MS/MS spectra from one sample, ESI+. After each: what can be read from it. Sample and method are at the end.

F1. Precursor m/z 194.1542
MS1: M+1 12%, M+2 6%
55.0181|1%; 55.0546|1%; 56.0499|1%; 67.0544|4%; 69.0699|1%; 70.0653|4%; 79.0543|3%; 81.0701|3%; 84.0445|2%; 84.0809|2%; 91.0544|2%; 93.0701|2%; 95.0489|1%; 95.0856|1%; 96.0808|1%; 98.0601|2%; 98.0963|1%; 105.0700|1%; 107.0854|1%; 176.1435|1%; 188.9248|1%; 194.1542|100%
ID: C12H20NO+; most likely C12H19NO as [M+H]+. No structure assigned. Confidence 0.86. RT 5.1 min. Collision energy 57.
Annotated peaks: 194.1542 precursor | 176.1435 C12H18N+ loss of H2O | 107.0854 C8H11+ loss of C4H9NO | 105.0700 C8H9+ loss of C4H11NO | 98.0963 C6H12N+ loss of C6H8O | 98.0601 C5H8NO+ loss of C7H12 | 96.0808 C6H10N+ loss of C6H10O | 95.0856 C7H11+ loss of C5H9NO | 95.0489 C6H7O+ loss of C6H13N | 93.0701 C7H9+ loss of C5H11NO | 91.0544 C7H7+ loss of C5H13NO | 84.0809 C5H10N+ loss of C7H10O | 84.0445 C4H6NO+ loss of C8H14 | 81.0701 C6H9+ loss of C6H11NO | 79.0543 C6H7+ loss of C6H13NO | 70.0653 C4H8N+ loss of C8H12O | 69.0699 C5H9+ loss of C7H11NO | 67.0544 C5H7+ loss of C7H13NO | 56.0499 C3H6N+ loss of C9H14O | 55.0546 C4H7+ loss of C8H13NO | 55.0181 C3H3O+ loss of C9H17N
Ranked candidates for C12H19NO [M+H]+: 15% 1-azatricyclo[7.3.1.05,13]tridecan-2-one, O=C1CCC2CCCC3CCCN1C32 | 6% 4-methyl-9-azatricyclo[7.3.0.03,5]dodecan-8-one, CC1C2CCC(=O)N3CCCC3CC12 | 5% C=CCC1CCCC(=O)N2CCCC12 | 74% none of these

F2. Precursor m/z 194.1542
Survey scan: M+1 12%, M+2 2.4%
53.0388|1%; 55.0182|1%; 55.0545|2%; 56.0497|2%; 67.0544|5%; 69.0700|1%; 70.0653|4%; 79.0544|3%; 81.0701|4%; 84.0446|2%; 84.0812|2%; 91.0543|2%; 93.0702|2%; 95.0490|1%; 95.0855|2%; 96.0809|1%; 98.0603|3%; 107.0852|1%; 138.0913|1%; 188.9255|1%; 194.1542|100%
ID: C12H20NO+; most likely C12H19NO as [M+H]+. No structure assigned. Confidence 0.86. RT 5.0 min. Collision energy 57.
Annotated peaks: 194.1542 precursor | 138.0913 C8H12NO+ loss of C4H8 | 107.0852 C8H11+ loss of C4H9NO | 98.0603 C5H8NO+ loss of C7H12 | 96.0809 C6H10N+ loss of C6H10O | 95.0855 C7H11+ loss of C5H9NO | 95.0490 C6H7O+ loss of C6H13N | 93.0702 C7H9+ loss of C5H11NO | 91.0543 C7H7+ loss of C5H13NO | 84.0812 C5H10N+ loss of C7H10O | 84.0446 C4H6NO+ loss of C8H14 | 81.0701 C6H9+ loss of C6H11NO | 79.0544 C6H7+ loss of C6H13NO | 70.0653 C4H8N+ loss of C8H12O | 69.0700 C5H9+ loss of C7H11NO | 67.0544 C5H7+ loss of C7H13NO | 56.0497 C3H6N+ loss of C9H14O | 55.0545 C4H7+ loss of C8H13NO | 55.0182 C3H3O+ loss of C9H17N | 53.0388 C4H5+ loss of C8H15NO
Ranked candidates for C12H19NO [M+H]+: 15% 1-azatricyclo[7.3.1.05,13]tridecan-2-one, O=C1CCC2CCCC3CCCN1C32 | 6% 4-methyl-9-azatricyclo[7.3.0.03,5]dodecan-8-one, CC1C2CCC(=O)N3CCCC3CC12 | 5% C=CCC1CCCC(=O)N2CCCC12 | 74% none of these

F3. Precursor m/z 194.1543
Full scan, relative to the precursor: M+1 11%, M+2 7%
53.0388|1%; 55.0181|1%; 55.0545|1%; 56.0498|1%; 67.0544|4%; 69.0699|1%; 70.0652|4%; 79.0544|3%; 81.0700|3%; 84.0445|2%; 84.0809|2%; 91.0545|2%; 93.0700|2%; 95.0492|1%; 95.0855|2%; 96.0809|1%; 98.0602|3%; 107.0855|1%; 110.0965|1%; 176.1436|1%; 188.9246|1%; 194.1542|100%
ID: C12H20NO+; most likely C12H19NO as [M+H]+. No structure assigned. Confidence 0.86. RT 4.9 min. Collision energy 57.
Annotated peaks: 194.1542 precursor | 176.1436 C12H18N+ loss of H2O | 110.0965 C7H12N+ loss of C5H8O | 107.0855 C8H11+ loss of C4H9NO | 98.0602 C5H8NO+ loss of C7H12 | 96.0809 C6H10N+ loss of C6H10O | 95.0855 C7H11+ loss of C5H9NO | 95.0492 C6H7O+ loss of C6H13N | 93.0700 C7H9+ loss of C5H11NO | 91.0545 C7H7+ loss of C5H13NO | 84.0809 C5H10N+ loss of C7H10O | 84.0445 C4H6NO+ loss of C8H14 | 81.0700 C6H9+ loss of C6H11NO | 79.0544 C6H7+ loss of C6H13NO | 70.0652 C4H8N+ loss of C8H12O | 69.0699 C5H9+ loss of C7H11NO | 67.0544 C5H7+ loss of C7H13NO | 56.0498 C3H6N+ loss of C9H14O | 55.0545 C4H7+ loss of C8H13NO | 55.0181 C3H3O+ loss of C9H17N | 53.0388 C4H5+ loss of C8H15NO
Ranked candidates for C12H19NO [M+H]+: 15% 1-azatricyclo[7.3.1.05,13]tridecan-2-one, O=C1CCC2CCCC3CCCN1C32 | 6% 4-methyl-9-azatricyclo[7.3.0.03,5]dodecan-8-one, CC1C2CCC(=O)N3CCCC3CC12 | 5% C=CCC1CCCC(=O)N2CCCC12 | 74% none of these

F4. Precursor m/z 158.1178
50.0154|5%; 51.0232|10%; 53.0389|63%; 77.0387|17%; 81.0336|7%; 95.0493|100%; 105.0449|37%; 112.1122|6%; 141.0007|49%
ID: Composition C8H16NO2+; not identified further. Confidence 0.98. RT 4.8 min. Collision energy 57.
Annotated peaks: 112.1122 C7H14N+ loss of CH2O2 | 95.0493 C6H7O+ loss of C2H9NO | 81.0336 C5H5O+ loss of C3H11NO | 77.0387 C6H5+ loss of C2H11NO2 | 53.0389 C4H5+ loss of C4H11NO2 | 51.0232 C4H3+ loss of C4H13NO2

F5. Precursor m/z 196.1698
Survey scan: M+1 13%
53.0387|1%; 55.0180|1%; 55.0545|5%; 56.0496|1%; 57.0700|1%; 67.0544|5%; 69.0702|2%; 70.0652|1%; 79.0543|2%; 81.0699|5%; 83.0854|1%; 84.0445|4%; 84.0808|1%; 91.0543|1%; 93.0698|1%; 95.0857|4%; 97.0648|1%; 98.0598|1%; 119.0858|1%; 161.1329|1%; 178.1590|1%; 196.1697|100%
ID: C12H22NO+; most likely C12H21NO as [M+H]+. No structure assigned. Confidence 0.75. RT 4.7 min. Collision energy 57.
Annotated peaks: 196.1697 precursor | 178.1590 C12H20N+ loss of H2O | 161.1329 C12H17+ loss of H2O + NH3 | 119.0858 C9H11+ loss of C3H11NO | 98.0598 C5H8NO+ loss of C7H14 | 97.0648 C6H9O+ loss of C6H13N | 95.0857 C7H11+ loss of C5H11NO | 93.0698 C7H9+ loss of C5H13NO | 91.0543 C7H7+ loss of C5H15NO | 84.0808 C5H10N+ loss of C7H12O | 84.0445 C4H6NO+ loss of C8H16 | 83.0854 C6H11+ loss of C6H11NO | 81.0699 C6H9+ loss of C6H13NO | 79.0543 C6H7+ loss of C6H15NO | 70.0652 C4H8N+ loss of C8H14O | 69.0702 C5H9+ loss of C7H13NO | 67.0544 C5H7+ loss of C7H15NO | 57.0700 C4H9+ loss of C8H13NO | 56.0496 C3H6N+ loss of C9H16O | 55.0545 C4H7+ loss of C8H15NO | 55.0180 C3H3O+ loss of C9H19N | 53.0387 C4H5+ loss of C8H17NO
Ranked candidates for C12H21NO [M+H]+: 16% 5-[(E)-oct-1-enyl]pyrrolidin-2-one, CCCCCCC=CC1CCC(=O)N1 | 84% none of these

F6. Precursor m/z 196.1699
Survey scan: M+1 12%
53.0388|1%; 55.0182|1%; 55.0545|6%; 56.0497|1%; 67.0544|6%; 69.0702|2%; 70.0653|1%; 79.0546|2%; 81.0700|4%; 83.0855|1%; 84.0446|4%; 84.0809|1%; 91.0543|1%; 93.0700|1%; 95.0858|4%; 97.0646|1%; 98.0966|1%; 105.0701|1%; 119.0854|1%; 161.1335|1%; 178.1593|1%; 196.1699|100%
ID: C12H22NO+; most likely C12H21NO as [M+H]+. No structure assigned. Confidence 0.75. RT 4.8 min. Collision energy 57.
Annotated peaks: 196.1699 precursor | 178.1593 C12H20N+ loss of H2O | 161.1335 C12H17+ loss of H2O + NH3 | 119.0854 C9H11+ loss of C3H11NO | 105.0701 C8H9+ loss of C4H13NO | 98.0966 C6H12N+ loss of C6H10O | 97.0646 C6H9O+ loss of C6H13N | 95.0858 C7H11+ loss of C5H11NO | 93.0700 C7H9+ loss of C5H13NO | 91.0543 C7H7+ loss of C5H15NO | 84.0809 C5H10N+ loss of C7H12O | 84.0446 C4H6NO+ loss of C8H16 | 83.0855 C6H11+ loss of C6H11NO | 81.0700 C6H9+ loss of C6H13NO | 79.0546 C6H7+ loss of C6H15NO | 70.0653 C4H8N+ loss of C8H14O | 69.0702 C5H9+ loss of C7H13NO | 67.0544 C5H7+ loss of C7H15NO | 56.0497 C3H6N+ loss of C9H16O | 55.0545 C4H7+ loss of C8H15NO | 55.0182 C3H3O+ loss of C9H19N | 53.0388 C4H5+ loss of C8H17NO
Ranked candidates for C12H21NO [M+H]+: 16% 5-[(E)-oct-1-enyl]pyrrolidin-2-one, CCCCCCC=CC1CCC(=O)N1 | 84% none of these

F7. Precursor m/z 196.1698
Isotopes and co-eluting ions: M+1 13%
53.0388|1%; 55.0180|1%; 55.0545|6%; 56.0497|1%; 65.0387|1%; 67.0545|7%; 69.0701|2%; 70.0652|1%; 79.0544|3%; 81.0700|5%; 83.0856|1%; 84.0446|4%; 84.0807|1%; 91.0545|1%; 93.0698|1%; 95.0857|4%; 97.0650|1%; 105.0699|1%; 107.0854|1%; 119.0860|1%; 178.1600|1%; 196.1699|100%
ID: C12H22NO+; most likely C12H21NO as [M+H]+. No structure assigned. Confidence 0.74. RT 4.9 min. Collision energy 57.
Annotated peaks: 196.1699 precursor | 178.1600 C12H20N+ loss of H2O | 119.0860 C9H11+ loss of C3H11NO | 107.0854 C8H11+ loss of C4H11NO | 105.0699 C8H9+ loss of C4H13NO | 97.0650 C6H9O+ loss of C6H13N | 95.0857 C7H11+ loss of C5H11NO | 93.0698 C7H9+ loss of C5H13NO | 91.0545 C7H7+ loss of C5H15NO | 84.0807 C5H10N+ loss of C7H12O | 84.0446 C4H6NO+ loss of C8H16 | 83.0856 C6H11+ loss of C6H11NO | 81.0700 C6H9+ loss of C6H13NO | 79.0544 C6H7+ loss of C6H15NO | 70.0652 C4H8N+ loss of C8H14O | 69.0701 C5H9+ loss of C7H13NO | 67.0545 C5H7+ loss of C7H15NO | 65.0387 C5H5+ loss of C7H17NO | 56.0497 C3H6N+ loss of C9H16O | 55.0545 C4H7+ loss of C8H15NO | 55.0180 C3H3O+ loss of C9H19N | 53.0388 C4H5+ loss of C8H17NO
Ranked candidates for C12H21NO [M+H]+: 16% 5-[(E)-oct-1-enyl]pyrrolidin-2-one, CCCCCCC=CC1CCC(=O)N1 | 84% none of these

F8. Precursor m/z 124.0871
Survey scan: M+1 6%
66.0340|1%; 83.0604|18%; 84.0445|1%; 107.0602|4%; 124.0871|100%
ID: Composition C6H10N3+; not identified further. Confidence 1.00. RT 5.1 min. Collision energy 57.
Annotated peaks: 124.0871 precursor | 107.0602 C6H7N2+ loss of NH3 | 83.0604 C4H7N2+ loss of C2H3N | 66.0340 C4H4N+ loss of C2H6N2

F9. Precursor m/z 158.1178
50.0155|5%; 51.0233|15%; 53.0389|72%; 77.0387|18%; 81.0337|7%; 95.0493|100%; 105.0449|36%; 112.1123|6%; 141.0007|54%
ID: Composition C8H16NO2+; not identified further. Confidence 0.98. RT 5.0 min. Collision energy 57.
Annotated peaks: 112.1123 C7H14N+ loss of CH2O2 | 95.0493 C6H7O+ loss of C2H9NO | 81.0337 C5H5O+ loss of C3H11NO | 77.0387 C6H5+ loss of C2H11NO2 | 53.0389 C4H5+ loss of C4H11NO2 | 51.0233 C4H3+ loss of C4H13NO2

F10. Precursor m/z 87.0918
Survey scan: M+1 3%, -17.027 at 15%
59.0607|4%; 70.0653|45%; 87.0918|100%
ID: C4H11N2+; most likely C4H10N2 as [M+H]+. No structure assigned. Confidence 0.95. RT 5.0 min. Collision energy 57.
Annotated peaks: 87.0918 precursor | 70.0653 C4H8N+ loss of NH3 | 59.0607 C2H7N2+ loss of C2H4
Ranked candidates for C4H10N2 [M+H]+: 35% Piperazine, C1CNCCN1 | 20% pyrrolidin-3-amine, NC1CCNC1 | 45% none of these

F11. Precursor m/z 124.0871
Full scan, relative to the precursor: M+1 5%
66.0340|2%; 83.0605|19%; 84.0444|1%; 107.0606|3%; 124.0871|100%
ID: Composition C6H10N3+; not identified further. Confidence 1.00. RT 5.0 min. Collision energy 57.
Annotated peaks: 124.0871 precursor | 107.0606 C6H7N2+ loss of NH3 | 83.0605 C4H7N2+ loss of C2H3N | 66.0340 C4H4N+ loss of C2H6N2

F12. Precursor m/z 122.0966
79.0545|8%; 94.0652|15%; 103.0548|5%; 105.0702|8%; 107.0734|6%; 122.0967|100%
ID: C8H12N+; most likely C8H11N as [M+H]+. No structure assigned. Likely class: Benzene and substituted derivatives. Confidence 0.98. RT 4.8 min. Collision energy 57.
Annotated peaks: 122.0967 precursor | 107.0734 C7H9N+• | 105.0702 C8H9+ loss of NH3 | 94.0652 C6H8N+ loss of C2H4 | 79.0545 C6H7+ loss of C2H5N
Ranked candidates for C8H11N [M+H]+: 48% 2-Ethylaniline, CCc1ccccc1N | 11% 4-ethylaniline, CCc1ccc(N)cc1 | 41% none of these

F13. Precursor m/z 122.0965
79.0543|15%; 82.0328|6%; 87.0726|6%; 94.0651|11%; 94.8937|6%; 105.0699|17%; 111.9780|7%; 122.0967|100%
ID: C8H12N+; most likely C8H11N as [M+H]+. No structure assigned. Likely class: Benzene and substituted derivatives. Confidence 0.99. RT 5.0 min. Collision energy 57.
Annotated peaks: 122.0967 precursor | 105.0699 C8H9+ loss of NH3 | 94.0651 C6H8N+ loss of C2H4 | 79.0543 C6H7+ loss of C2H5N
Ranked candidates for C8H11N [M+H]+: 38% Phenethylamine, NCCc1ccccc1 | 4% 4-ethylaniline, CCc1ccc(N)cc1 | 58% none of these

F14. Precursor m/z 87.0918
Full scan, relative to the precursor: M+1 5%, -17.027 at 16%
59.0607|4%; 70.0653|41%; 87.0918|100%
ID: Composition C4H11N2+; not identified further. Confidence 1.00. RT 4.9 min. Collision energy 57.
Annotated peaks: 87.0918 precursor | 70.0653 C4H8N+ loss of NH3 | 59.0607 C2H7N2+ loss of C2H4

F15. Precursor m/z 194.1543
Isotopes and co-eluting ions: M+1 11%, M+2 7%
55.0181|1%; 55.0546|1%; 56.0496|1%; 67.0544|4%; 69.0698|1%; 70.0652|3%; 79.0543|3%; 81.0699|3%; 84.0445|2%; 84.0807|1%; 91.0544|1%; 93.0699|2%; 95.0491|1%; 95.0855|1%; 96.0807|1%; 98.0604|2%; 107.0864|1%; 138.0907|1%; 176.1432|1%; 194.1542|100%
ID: C12H20NO+; most likely C12H19NO as [M+H]+. No structure assigned. Confidence 0.86. RT 4.8 min. Collision energy 57.
Annotated peaks: 194.1542 precursor | 176.1432 C12H18N+ loss of H2O | 138.0907 C8H12NO+ loss of C4H8 | 107.0864 C8H11+ loss of C4H9NO | 98.0604 C5H8NO+ loss of C7H12 | 96.0807 C6H10N+ loss of C6H10O | 95.0855 C7H11+ loss of C5H9NO | 95.0491 C6H7O+ loss of C6H13N | 93.0699 C7H9+ loss of C5H11NO | 91.0544 C7H7+ loss of C5H13NO | 84.0807 C5H10N+ loss of C7H10O | 84.0445 C4H6NO+ loss of C8H14 | 81.0699 C6H9+ loss of C6H11NO | 79.0543 C6H7+ loss of C6H13NO | 70.0652 C4H8N+ loss of C8H12O | 69.0698 C5H9+ loss of C7H11NO | 67.0544 C5H7+ loss of C7H13NO | 56.0496 C3H6N+ loss of C9H14O | 55.0546 C4H7+ loss of C8H13NO | 55.0181 C3H3O+ loss of C9H17N
Ranked candidates for C12H19NO [M+H]+: 15% 1-azatricyclo[7.3.1.05,13]tridecan-2-one, O=C1CCC2CCCC3CCCN1C32 | 6% 4-methyl-9-azatricyclo[7.3.0.03,5]dodecan-8-one, CC1C2CCC(=O)N3CCCC3CC12 | 5% C=CCC1CCCC(=O)N2CCCC12 | 74% none of these

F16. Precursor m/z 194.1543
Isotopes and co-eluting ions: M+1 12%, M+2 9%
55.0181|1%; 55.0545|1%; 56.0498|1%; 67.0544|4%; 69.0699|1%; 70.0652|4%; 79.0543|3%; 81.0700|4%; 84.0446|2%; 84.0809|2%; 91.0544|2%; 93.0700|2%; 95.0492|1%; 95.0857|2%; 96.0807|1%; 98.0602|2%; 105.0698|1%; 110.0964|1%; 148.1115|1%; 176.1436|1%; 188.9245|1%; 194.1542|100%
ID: C12H20NO+; most likely C12H19NO as [M+H]+. No structure assigned. Confidence 0.86. RT 5.2 min. Collision energy 57.
Annotated peaks: 194.1542 precursor | 176.1436 C12H18N+ loss of H2O | 148.1115 C10H14N+ loss of C2H6O | 110.0964 C7H12N+ loss of C5H8O | 105.0698 C8H9+ loss of C4H11NO | 98.0602 C5H8NO+ loss of C7H12 | 96.0807 C6H10N+ loss of C6H10O | 95.0857 C7H11+ loss of C5H9NO | 95.0492 C6H7O+ loss of C6H13N | 93.0700 C7H9+ loss of C5H11NO | 91.0544 C7H7+ loss of C5H13NO | 84.0809 C5H10N+ loss of C7H10O | 84.0446 C4H6NO+ loss of C8H14 | 81.0700 C6H9+ loss of C6H11NO | 79.0543 C6H7+ loss of C6H13NO | 70.0652 C4H8N+ loss of C8H12O | 69.0699 C5H9+ loss of C7H11NO | 67.0544 C5H7+ loss of C7H13NO | 56.0498 C3H6N+ loss of C9H14O | 55.0545 C4H7+ loss of C8H13NO | 55.0181 C3H3O+ loss of C9H17N
Ranked candidates for C12H19NO [M+H]+: 15% 1-azatricyclo[7.3.1.05,13]tridecan-2-one, O=C1CCC2CCCC3CCCN1C32 | 6% 4-methyl-9-azatricyclo[7.3.0.03,5]dodecan-8-one, CC1C2CCC(=O)N3CCCC3CC12 | 5% C=CCC1CCCC(=O)N2CCCC12 | 74% none of these

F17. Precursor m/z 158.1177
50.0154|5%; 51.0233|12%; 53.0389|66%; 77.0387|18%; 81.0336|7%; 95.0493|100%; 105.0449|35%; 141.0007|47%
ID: Composition C8H16NO2+; not identified further. Confidence 0.98. RT 4.9 min. Collision energy 57.
Annotated peaks: 95.0493 C6H7O+ loss of C2H9NO | 81.0336 C5H5O+ loss of C3H11NO | 77.0387 C6H5+ loss of C2H11NO2 | 53.0389 C4H5+ loss of C4H11NO2 | 51.0233 C4H3+ loss of C4H13NO2

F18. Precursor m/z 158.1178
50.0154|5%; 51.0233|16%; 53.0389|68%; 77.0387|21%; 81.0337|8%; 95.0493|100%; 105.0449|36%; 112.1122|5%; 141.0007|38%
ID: Composition C8H16NO2+; not identified further. Confidence 0.98. RT 5.1 min. Collision energy 57.
Annotated peaks: 112.1122 C7H14N+ loss of CH2O2 | 95.0493 C6H7O+ loss of C2H9NO | 81.0337 C5H5O+ loss of C3H11NO | 77.0387 C6H5+ loss of C2H11NO2 | 53.0389 C4H5+ loss of C4H11NO2 | 51.0233 C4H3+ loss of C4H13NO2

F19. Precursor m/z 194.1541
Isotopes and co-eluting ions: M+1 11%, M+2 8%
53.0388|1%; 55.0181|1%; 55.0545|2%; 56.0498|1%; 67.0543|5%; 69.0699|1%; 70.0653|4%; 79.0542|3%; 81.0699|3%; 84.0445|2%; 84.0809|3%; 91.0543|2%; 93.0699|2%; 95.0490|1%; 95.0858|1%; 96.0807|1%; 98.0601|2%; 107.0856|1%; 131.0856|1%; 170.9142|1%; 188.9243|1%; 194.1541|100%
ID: C12H20NO+; most likely C12H19NO as [M+H]+. No structure assigned. Confidence 0.86. RT 4.8 min. Collision energy 57.
Annotated peaks: 194.1541 precursor | 131.0856 C10H11+ loss of C2H9NO | 107.0856 C8H11+ loss of C4H9NO | 98.0601 C5H8NO+ loss of C7H12 | 96.0807 C6H10N+ loss of C6H10O | 95.0858 C7H11+ loss of C5H9NO | 95.0490 C6H7O+ loss of C6H13N | 93.0699 C7H9+ loss of C5H11NO | 91.0543 C7H7+ loss of C5H13NO | 84.0809 C5H10N+ loss of C7H10O | 84.0445 C4H6NO+ loss of C8H14 | 81.0699 C6H9+ loss of C6H11NO | 79.0542 C6H7+ loss of C6H13NO | 70.0653 C4H8N+ loss of C8H12O | 69.0699 C5H9+ loss of C7H11NO | 67.0543 C5H7+ loss of C7H13NO | 56.0498 C3H6N+ loss of C9H14O | 55.0545 C4H7+ loss of C8H13NO | 55.0181 C3H3O+ loss of C9H17N | 53.0388 C4H5+ loss of C8H15NO
Ranked candidates for C12H19NO [M+H]+: 15% 1-azatricyclo[7.3.1.05,13]tridecan-2-one, O=C1CCC2CCCC3CCCN1C32 | 6% 4-methyl-9-azatricyclo[7.3.0.03,5]dodecan-8-one, CC1C2CCC(=O)N3CCCC3CC12 | 5% C=CCC1CCCC(=O)N2CCCC12 | 74% none of these

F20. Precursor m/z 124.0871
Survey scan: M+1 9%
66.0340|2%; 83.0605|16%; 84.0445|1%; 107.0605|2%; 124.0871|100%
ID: Composition C6H10N3+; not identified further. Confidence 1.00. RT 4.9 min. Collision energy 57.
Annotated peaks: 124.0871 precursor | 107.0605 C6H7N2+ loss of NH3 | 83.0605 C4H7N2+ loss of C2H3N | 66.0340 C4H4N+ loss of C2H6N2

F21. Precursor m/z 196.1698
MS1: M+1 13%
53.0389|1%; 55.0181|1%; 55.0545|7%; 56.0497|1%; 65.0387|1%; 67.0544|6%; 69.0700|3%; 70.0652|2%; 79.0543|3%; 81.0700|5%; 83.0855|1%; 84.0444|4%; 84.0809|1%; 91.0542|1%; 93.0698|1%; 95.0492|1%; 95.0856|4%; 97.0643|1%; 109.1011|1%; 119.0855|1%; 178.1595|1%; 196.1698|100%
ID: C12H22NO+; most likely C12H21NO as [M+H]+. No structure assigned. Confidence 0.75. RT 5.1 min. Collision energy 57.
Annotated peaks: 196.1698 precursor | 178.1595 C12H20N+ loss of H2O | 119.0855 C9H11+ loss of C3H11NO | 109.1011 C8H13+ loss of C4H9NO | 97.0643 C6H9O+ loss of C6H13N | 95.0856 C7H11+ loss of C5H11NO | 95.0492 C6H7O+ loss of C6H15N | 93.0698 C7H9+ loss of C5H13NO | 91.0542 C7H7+ loss of C5H15NO | 84.0809 C5H10N+ loss of C7H12O | 84.0444 C4H6NO+ loss of C8H16 | 83.0855 C6H11+ loss of C6H11NO | 81.0700 C6H9+ loss of C6H13NO | 79.0543 C6H7+ loss of C6H15NO | 70.0652 C4H8N+ loss of C8H14O | 69.0700 C5H9+ loss of C7H13NO | 67.0544 C5H7+ loss of C7H15NO | 65.0387 C5H5+ loss of C7H17NO | 56.0497 C3H6N+ loss of C9H16O | 55.0545 C4H7+ loss of C8H15NO | 55.0181 C3H3O+ loss of C9H19N | 53.0389 C4H5+ loss of C8H17NO
Ranked candidates for C12H21NO [M+H]+: 16% 5-[(E)-oct-1-enyl]pyrrolidin-2-one, CCCCCCC=CC1CCC(=O)N1 | 84% none of these

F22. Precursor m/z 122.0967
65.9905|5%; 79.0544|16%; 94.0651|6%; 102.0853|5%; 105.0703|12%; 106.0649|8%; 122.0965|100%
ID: C8H12N+; most likely C8H11N as [M+H]+. No structure assigned. Confidence 0.96. RT 5.1 min. Collision energy 57.
Annotated peaks: 122.0965 precursor | 106.0649 C7H8N+ loss of CH4 | 105.0703 C8H9+ loss of NH3 | 94.0651 C6H8N+ loss of C2H4 | 79.0544 C6H7+ loss of C2H5N
Ranked candidates for C8H11N [M+H]+: 21% 2-Ethylaniline, CCc1ccccc1N | 3% 4-ethylaniline, CCc1ccc(N)cc1 | 3% 2,5-Xylidine, Cc1ccc(C)c(N)c1 | 73% none of these

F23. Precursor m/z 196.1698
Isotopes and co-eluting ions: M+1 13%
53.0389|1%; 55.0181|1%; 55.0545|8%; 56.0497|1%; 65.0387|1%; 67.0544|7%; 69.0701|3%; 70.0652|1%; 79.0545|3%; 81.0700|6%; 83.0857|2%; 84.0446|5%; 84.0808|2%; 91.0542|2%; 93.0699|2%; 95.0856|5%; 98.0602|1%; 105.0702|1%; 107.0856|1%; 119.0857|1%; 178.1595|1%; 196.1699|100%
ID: C12H22NO+; most likely C12H21NO as [M+H]+. No structure assigned. Confidence 0.75. RT 5.0 min. Collision energy 57.
Annotated peaks: 196.1699 precursor | 178.1595 C12H20N+ loss of H2O | 119.0857 C9H11+ loss of C3H11NO | 107.0856 C8H11+ loss of C4H11NO | 105.0702 C8H9+ loss of C4H13NO | 98.0602 C5H8NO+ loss of C7H14 | 95.0856 C7H11+ loss of C5H11NO | 93.0699 C7H9+ loss of C5H13NO | 91.0542 C7H7+ loss of C5H15NO | 84.0808 C5H10N+ loss of C7H12O | 84.0446 C4H6NO+ loss of C8H16 | 83.0857 C6H11+ loss of C6H11NO | 81.0700 C6H9+ loss of C6H13NO | 79.0545 C6H7+ loss of C6H15NO | 70.0652 C4H8N+ loss of C8H14O | 69.0701 C5H9+ loss of C7H13NO | 67.0544 C5H7+ loss of C7H15NO | 65.0387 C5H5+ loss of C7H17NO | 56.0497 C3H6N+ loss of C9H16O | 55.0545 C4H7+ loss of C8H15NO | 55.0181 C3H3O+ loss of C9H19N | 53.0389 C4H5+ loss of C8H17NO
Ranked candidates for C12H21NO [M+H]+: 16% 5-[(E)-oct-1-enyl]pyrrolidin-2-one, CCCCCCC=CC1CCC(=O)N1 | 84% none of these

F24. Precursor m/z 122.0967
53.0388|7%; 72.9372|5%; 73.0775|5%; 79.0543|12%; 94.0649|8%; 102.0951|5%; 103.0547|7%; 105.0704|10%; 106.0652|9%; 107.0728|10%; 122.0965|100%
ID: Composition C8H12N+; not identified further. Confidence 1.00. RT 4.9 min. Collision energy 57.
Annotated peaks: 122.0965 precursor | 107.0728 C7H9N+• | 106.0652 C7H8N+ loss of CH4 | 105.0704 C8H9+ loss of NH3 | 94.0649 C6H8N+ loss of C2H4 | 79.0543 C6H7+ loss of C2H5N | 53.0388 C4H5+ loss of C4H7N

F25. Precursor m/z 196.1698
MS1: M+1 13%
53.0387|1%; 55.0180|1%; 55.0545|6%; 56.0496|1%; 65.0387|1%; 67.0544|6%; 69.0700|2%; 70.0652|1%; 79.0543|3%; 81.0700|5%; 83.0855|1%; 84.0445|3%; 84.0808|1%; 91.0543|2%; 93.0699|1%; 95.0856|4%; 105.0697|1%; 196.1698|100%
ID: C12H22NO+; most likely C12H21NO as [M+H]+. No structure assigned. Confidence 0.75. RT 5.1 min. Collision energy 57.
Annotated peaks: 196.1698 precursor | 105.0697 C8H9+ loss of C4H13NO | 95.0856 C7H11+ loss of C5H11NO | 93.0699 C7H9+ loss of C5H13NO | 91.0543 C7H7+ loss of C5H15NO | 84.0808 C5H10N+ loss of C7H12O | 84.0445 C4H6NO+ loss of C8H16 | 83.0855 C6H11+ loss of C6H11NO | 81.0700 C6H9+ loss of C6H13NO | 79.0543 C6H7+ loss of C6H15NO | 70.0652 C4H8N+ loss of C8H14O | 69.0700 C5H9+ loss of C7H13NO | 67.0544 C5H7+ loss of C7H15NO | 65.0387 C5H5+ loss of C7H17NO | 56.0496 C3H6N+ loss of C9H16O | 55.0545 C4H7+ loss of C8H15NO | 55.0180 C3H3O+ loss of C9H19N | 53.0387 C4H5+ loss of C8H17NO
Ranked candidates for C12H21NO [M+H]+: 17% 5-[(E)-oct-1-enyl]pyrrolidin-2-one, CCCCCCC=CC1CCC(=O)N1 | 83% none of these

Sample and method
Study organism: Eggerthella lenta
MS platform: Thermo Q Exactive HF hybrid Orbitrap
Run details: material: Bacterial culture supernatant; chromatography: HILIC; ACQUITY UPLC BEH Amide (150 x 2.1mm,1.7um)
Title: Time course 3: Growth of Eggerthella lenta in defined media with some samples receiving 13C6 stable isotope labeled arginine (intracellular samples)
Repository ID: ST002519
